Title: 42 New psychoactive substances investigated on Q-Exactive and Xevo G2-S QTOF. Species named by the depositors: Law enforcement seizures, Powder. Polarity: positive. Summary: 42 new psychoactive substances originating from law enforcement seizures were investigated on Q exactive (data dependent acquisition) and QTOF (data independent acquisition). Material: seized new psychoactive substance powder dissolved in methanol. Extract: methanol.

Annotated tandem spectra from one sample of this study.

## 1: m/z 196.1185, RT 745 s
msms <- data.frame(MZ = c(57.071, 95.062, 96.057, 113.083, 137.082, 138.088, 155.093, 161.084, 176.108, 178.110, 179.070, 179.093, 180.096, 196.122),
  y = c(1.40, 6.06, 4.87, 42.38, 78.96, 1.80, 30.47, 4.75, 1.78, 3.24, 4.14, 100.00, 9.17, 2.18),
  label = c(NA, "C5H7N2+ (loss of C3H7N3O)", NA, "C4H9N4+ (loss of C4H5NO)", "C6H9N4+ (loss of C2H5NO)", NA, "C6H11N4O+ (loss of C2H3N)", NA, NA, NA, NA, "C8H11N4O+ (loss of NH3)", NA, "C8H14N5O+ (precursor)"))
Annotation: The ion is C8H14N5O+.

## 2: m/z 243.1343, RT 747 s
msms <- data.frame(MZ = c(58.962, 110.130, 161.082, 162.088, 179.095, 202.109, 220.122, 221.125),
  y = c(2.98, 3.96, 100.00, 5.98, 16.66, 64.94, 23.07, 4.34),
  label = c(NA, NA, "C8H9N4+ (loss of C4H6N2)", NA, NA, "C10H12N5+ (loss of C2H3N)", NA, NA))
Annotation: The ion is C12H15N6+. This ion alone may not settle the call.

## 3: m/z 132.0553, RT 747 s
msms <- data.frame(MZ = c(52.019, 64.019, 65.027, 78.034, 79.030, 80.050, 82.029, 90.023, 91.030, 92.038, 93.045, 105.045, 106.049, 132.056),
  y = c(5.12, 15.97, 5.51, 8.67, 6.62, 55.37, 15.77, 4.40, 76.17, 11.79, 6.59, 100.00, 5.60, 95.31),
  label = c("C3H2N+ (loss of C4H4N2)", "C4H2N+ (loss of C3H4N2)", NA, "C5H4N+ (loss of C2H2N2)", "C4H3N2+ (loss of C3H3N)", NA, NA, NA, "C5H3N2+ (loss of C2H3N)", NA, "C5H5N2+ (loss of C2HN)", "C6H5N2+ (loss of HCN)", NA, "C7H6N3+ (precursor)"))
Annotation: The ion is C7H6N3+.

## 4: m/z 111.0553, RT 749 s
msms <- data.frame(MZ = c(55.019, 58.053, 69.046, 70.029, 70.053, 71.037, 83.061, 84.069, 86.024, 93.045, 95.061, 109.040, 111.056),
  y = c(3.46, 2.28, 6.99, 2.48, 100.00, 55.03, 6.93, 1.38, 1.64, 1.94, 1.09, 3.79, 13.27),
  label = c(NA, NA, "C3H5N2+ (loss of C2H2O)", NA, NA, NA, "C4H7N2+ (loss of CO)", NA, NA, NA, NA, NA, "C5H7N2O+ (precursor)"))
Annotation: The ion is C5H7N2O+.
